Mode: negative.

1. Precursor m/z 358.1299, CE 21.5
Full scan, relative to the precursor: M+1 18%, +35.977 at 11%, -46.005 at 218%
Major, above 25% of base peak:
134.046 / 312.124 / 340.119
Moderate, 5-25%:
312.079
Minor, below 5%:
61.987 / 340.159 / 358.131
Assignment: Composition C19H20NO6-; not identified further. This ion alone may not settle the call. tR 0.9 min.
Peak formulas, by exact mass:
m/z 134.046 C4H8NO4-
m/z 312.124 C18H18NO4- loss of CH2O2
m/z 340.119 C19H18NO5- loss of H2O
m/z 358.131 C19H20NO6- (precursor)

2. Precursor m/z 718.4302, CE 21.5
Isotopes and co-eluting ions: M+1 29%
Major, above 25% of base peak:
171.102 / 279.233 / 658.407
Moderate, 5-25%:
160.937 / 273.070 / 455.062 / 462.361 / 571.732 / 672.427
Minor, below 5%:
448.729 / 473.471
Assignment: Composition C36H65NO11P-; not identified further. tR 3.2 min.
Peak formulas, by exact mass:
m/z 171.102 C9H15O3-
m/z 279.233 C18H31O2-
m/z 473.471 C33H61O-
m/z 658.407 C34H61NO9P- loss of C2H4O2

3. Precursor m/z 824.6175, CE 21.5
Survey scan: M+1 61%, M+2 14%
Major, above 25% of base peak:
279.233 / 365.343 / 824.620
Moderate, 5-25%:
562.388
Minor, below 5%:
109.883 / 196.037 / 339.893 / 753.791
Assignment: [M-H]- of PE 18:2_24:1, C47H88NO8P (rule-based lipid annotation). tR 20.0 min.
Peak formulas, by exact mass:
m/z 279.233 C18H31O2-
m/z 365.343 C24H45O2-
m/z 562.388 C29H57NO7P-
m/z 824.620 C47H87NO8P- (precursor)

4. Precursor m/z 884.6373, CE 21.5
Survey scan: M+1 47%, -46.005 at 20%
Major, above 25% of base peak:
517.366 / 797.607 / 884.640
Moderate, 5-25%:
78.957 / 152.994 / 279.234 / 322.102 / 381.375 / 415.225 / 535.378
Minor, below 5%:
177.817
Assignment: Composition C49H91NO10P-; not identified further. tR 21.8 min.
Peak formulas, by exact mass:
m/z 415.225 C21H36O6P-
m/z 517.366 C28H54O6P-
m/z 535.378 C28H56O7P-
m/z 797.607 C46H86O8P- loss of C3H5NO2
m/z 884.640 C49H91NO10P- (precursor)

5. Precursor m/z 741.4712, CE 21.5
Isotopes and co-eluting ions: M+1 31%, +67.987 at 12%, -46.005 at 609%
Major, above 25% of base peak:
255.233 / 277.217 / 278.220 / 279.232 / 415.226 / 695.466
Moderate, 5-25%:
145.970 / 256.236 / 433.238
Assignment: Composition C40H70O10P-; not identified further. Likely class: Glycerophospholipids. tR 11.8 min.
Peak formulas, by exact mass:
m/z 255.233 C16H31O2-
m/z 277.217 C18H29O2-
m/z 279.232 C18H31O2-
m/z 415.226 C21H36O6P-
m/z 695.466 C39H68O8P- loss of CH2O2

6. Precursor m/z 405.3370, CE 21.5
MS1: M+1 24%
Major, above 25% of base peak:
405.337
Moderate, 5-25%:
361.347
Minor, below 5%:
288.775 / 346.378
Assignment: Composition C26H45O3-; not identified further. tR 12.3 min.
Peak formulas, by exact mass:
m/z 361.347 C25H45O- loss of CO2
m/z 405.337 C26H45O3- (precursor)

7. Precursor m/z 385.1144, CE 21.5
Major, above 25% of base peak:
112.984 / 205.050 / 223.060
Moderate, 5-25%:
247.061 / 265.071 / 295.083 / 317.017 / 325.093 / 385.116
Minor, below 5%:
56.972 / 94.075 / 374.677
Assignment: Composition C17H21O10-; not identified further. tR 1.0 min.
Peak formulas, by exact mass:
m/z 205.050 C11H9O4- loss of C6H12O6
m/z 223.060 C11H11O5- loss of C6H10O5
m/z 247.061 C13H11O5- loss of C4H10O5
m/z 265.071 C13H13O6- loss of C4H8O4
m/z 295.083 C14H15O7- loss of C3H6O3
m/z 325.093 C15H17O8- loss of C2H4O2
m/z 385.116 C17H21O10- (precursor)

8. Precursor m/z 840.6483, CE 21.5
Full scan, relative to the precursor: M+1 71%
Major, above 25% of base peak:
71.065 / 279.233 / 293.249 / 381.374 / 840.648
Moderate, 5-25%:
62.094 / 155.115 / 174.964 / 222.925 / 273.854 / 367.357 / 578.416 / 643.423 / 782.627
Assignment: C48H91NO8P-; most likely C48H92NO8P as [M-H]-. No structure assigned. tR 23.1 min.
Peak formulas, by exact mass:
m/z 174.964 CH4O8P-
m/z 279.233 C18H31O2-
m/z 293.249 C19H33O2-
m/z 367.357 C24H47O2-
m/z 381.374 C25H49O2-
m/z 840.648 C48H91NO8P- (precursor)

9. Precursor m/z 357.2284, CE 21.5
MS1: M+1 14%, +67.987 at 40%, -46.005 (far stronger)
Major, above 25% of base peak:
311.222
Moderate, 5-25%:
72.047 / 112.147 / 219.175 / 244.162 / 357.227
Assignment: Composition C19H33O6-; not identified further. tR 1.2 min.
Peak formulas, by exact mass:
m/z 219.175 C15H23O- loss of C4H10O5
m/z 311.222 C18H31O4- loss of CH2O2
m/z 357.227 C19H33O6- (precursor)

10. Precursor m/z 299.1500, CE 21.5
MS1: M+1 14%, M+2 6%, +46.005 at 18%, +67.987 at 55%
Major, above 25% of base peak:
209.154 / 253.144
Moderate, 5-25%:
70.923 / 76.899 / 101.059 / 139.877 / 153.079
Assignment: Composition C15H23O6-; not identified further. tR 1.1 min.
Peak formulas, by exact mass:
m/z 209.154 C13H21O2- loss of C2H2O4
m/z 253.144 C14H21O4- loss of CH2O2

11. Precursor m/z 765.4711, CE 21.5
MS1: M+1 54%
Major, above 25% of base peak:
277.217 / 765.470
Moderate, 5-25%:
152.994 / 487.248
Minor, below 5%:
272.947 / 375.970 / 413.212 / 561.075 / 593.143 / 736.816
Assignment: C42H70O10P-; most likely C42H71O10P as [M-H]-. No structure assigned. tR 9.1 min.
Peak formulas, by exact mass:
m/z 277.217 C18H29O2-
m/z 413.212 C28H29O3-
m/z 765.470 C42H70O10P- (precursor)

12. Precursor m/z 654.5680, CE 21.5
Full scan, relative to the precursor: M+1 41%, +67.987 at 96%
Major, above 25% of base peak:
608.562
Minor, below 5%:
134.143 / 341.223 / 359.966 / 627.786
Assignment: Composition C39H76NO6-; not identified further. tR 16.9 min.
Peak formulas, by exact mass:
m/z 608.562 C38H74NO4- loss of CH2O2

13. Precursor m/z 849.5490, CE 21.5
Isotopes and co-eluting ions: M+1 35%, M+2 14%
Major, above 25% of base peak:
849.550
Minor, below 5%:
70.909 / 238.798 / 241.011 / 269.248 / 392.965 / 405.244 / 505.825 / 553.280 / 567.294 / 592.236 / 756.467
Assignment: [M-H]- of PI 35:1, C44H83O13P. tR 13.9 min.
Peak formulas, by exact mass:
m/z 241.011 C6H10O8P-
m/z 269.248 C17H33O2-
m/z 405.244 C27H33O3-
m/z 567.294 C26H48O11P-
m/z 849.550 C44H82O13P- (precursor)

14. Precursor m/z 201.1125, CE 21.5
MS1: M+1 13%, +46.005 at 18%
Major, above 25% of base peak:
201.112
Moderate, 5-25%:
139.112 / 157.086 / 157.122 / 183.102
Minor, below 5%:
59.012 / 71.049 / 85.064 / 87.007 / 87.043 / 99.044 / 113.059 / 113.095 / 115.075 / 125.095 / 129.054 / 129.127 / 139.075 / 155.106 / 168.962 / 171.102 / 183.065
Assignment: Composition C10H17O4-; not identified further. tR 1.0 min.
Peak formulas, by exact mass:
m/z 139.112 C9H15O- loss of CH2O3
m/z 157.086 C8H13O3- loss of C2H4O
m/z 157.122 C9H17O2- loss of CO2
m/z 171.102 C9H15O3- loss of CH2O
m/z 183.102 C10H15O3- loss of H2O
m/z 201.112 C10H17O4- (precursor)

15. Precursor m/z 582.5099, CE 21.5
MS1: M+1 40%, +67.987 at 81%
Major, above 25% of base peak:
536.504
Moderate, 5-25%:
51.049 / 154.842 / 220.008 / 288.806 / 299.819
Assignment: Composition C35H68NO5-; not identified further. tR 14.4 min.
Peak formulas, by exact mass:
m/z 536.504 C34H66NO3- loss of CH2O2

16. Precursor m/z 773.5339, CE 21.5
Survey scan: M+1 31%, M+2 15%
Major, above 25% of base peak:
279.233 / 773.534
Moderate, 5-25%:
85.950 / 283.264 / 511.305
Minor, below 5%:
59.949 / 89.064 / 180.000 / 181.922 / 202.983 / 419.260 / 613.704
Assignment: C42H78O10P-; most likely C42H79O10P as [M-H]-. No structure assigned. Likely class: Glycerophospholipids. tR 14.4 min.
Peak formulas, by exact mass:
m/z 279.233 C18H31O2-
m/z 283.264 C18H35O2-
m/z 511.305 C24H48O9P-
m/z 773.534 C42H78O10P- (precursor)

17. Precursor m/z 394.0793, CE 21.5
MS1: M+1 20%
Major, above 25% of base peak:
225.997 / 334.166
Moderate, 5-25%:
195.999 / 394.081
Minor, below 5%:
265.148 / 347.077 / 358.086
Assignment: C18H12N5O6-; most likely C18H13N5O6 as [M-H]-. No structure assigned. tR 1.3 min.
Structure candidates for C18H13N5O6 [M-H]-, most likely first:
1,1-Diphenyl-2-picrylhydrazine, O=[N+]([O-])c1cc([N+](=O)[O-])c(NN(c2ccccc2)c2ccccc2)c([N+](=O)[O-])c1 48%
1-(2-phenylphenyl)-2-(2,4,6-trinitrophenyl)hydrazine, O=[N+]([O-])c1cc([N+](=O)[O-])c(NNc2ccccc2-c2ccccc2)c([N+](=O)[O-])c1 13%
other 39%

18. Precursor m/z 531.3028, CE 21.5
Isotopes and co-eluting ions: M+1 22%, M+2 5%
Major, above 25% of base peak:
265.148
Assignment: Composition C24H51O8S2-; not identified further. This ion alone may not settle the call. tR 1.2 min.
Peak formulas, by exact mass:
m/z 265.148 C12H25O4S-

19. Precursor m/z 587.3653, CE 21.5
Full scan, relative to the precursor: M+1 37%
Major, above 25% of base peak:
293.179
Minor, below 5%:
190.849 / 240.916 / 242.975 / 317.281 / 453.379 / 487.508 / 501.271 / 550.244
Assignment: Composition C28H59O8S2-; not identified further. This ion alone may not settle the call. tR 1.6 min.
Peak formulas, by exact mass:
m/z 293.179 C14H29O4S-

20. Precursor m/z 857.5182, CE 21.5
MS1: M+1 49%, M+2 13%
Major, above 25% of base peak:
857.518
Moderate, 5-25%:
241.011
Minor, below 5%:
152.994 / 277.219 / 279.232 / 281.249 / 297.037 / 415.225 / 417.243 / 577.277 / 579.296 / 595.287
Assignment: phosphatidylinositol; PI 18:2_18:2; C45H79O13P; [M-H]-. Double-bond positions are not determined. tR 10.7 min.
Peak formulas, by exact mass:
m/z 241.011 C6H10O8P-
m/z 279.232 C18H31O2-
m/z 281.249 C18H33O2-
m/z 415.225 C21H36O6P-
m/z 417.243 C28H33O3-
m/z 577.277 C27H46O11P-
m/z 595.287 C27H48O12P-
m/z 857.518 C45H78O13P- (precursor)

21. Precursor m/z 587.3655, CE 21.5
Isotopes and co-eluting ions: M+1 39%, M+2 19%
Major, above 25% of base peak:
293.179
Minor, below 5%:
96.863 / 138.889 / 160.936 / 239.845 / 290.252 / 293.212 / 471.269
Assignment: Composition C28H59O8S2-; not identified further. Likely class: Organic sulfuric acids and derivatives. This ion alone may not settle the call. tR 2.0 min.
Peak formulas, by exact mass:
m/z 293.179 C14H29O4S-
m/z 293.212 C18H29O3-

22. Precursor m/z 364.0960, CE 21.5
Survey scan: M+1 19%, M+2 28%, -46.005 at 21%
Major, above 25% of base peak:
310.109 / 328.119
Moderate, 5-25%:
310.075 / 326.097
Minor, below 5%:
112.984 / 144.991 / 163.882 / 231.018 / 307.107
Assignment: Composition C18H19ClNO5-; not identified further. tR 0.9 min.
Peak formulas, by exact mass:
m/z 310.109 C18H16NO4- loss of H3ClO
m/z 328.119 C18H18NO5- loss of HCl

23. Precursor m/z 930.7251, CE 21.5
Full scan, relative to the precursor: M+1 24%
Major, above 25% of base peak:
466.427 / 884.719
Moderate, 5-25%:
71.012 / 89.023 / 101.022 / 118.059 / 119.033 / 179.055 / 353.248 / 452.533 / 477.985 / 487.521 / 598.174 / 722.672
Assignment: Composition C52H100NO12-; not identified further. tR 22.2 min.
Peak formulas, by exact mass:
m/z 353.248 C24H33O2-
m/z 466.427 C29H56NO3-
m/z 884.719 C51H98NO10- loss of CH2O2

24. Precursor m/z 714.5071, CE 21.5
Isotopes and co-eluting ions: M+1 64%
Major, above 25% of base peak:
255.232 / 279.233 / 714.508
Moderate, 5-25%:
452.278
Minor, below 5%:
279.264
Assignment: Composition C39H73NO8P-; not identified further. tR 17.0 min.
Peak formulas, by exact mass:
m/z 255.232 C16H31O2-
m/z 279.233 C18H31O2-
m/z 452.278 C21H43NO7P-
m/z 714.508 C39H73NO8P- (precursor)

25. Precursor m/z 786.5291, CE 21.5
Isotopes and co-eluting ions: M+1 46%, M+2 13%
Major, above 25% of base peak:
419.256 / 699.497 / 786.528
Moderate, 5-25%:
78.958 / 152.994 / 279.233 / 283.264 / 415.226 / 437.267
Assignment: C42H77NO10P-; most likely C42H78NO10P as [M-H]-. No structure assigned. tR 14.1 min.
Peak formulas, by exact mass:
m/z 279.233 C18H31O2-
m/z 283.264 C18H35O2-
m/z 415.226 C21H36O6P-
m/z 419.256 C21H40O6P-
m/z 437.267 C21H42O7P-
m/z 699.497 C39H72O8P- loss of C3H5NO2
m/z 786.528 C42H77NO10P- (precursor)

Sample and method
Species: Solanum lycopersicum
Mass spectrometer: Thermo Q Exactive Plus Orbitrap
Preparation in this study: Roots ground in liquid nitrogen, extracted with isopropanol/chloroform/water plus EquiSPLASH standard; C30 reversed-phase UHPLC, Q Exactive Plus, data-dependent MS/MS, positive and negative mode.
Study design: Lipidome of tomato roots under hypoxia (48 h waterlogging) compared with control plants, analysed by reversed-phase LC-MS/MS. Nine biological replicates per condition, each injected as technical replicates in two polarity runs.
This injection: extract: isopropanol/chloroform/methanol lipid extraction; material: roots; method: C30 reversed phase, negative mode; strain: Moneymaker; treatment: control (no waterlogging)
Project: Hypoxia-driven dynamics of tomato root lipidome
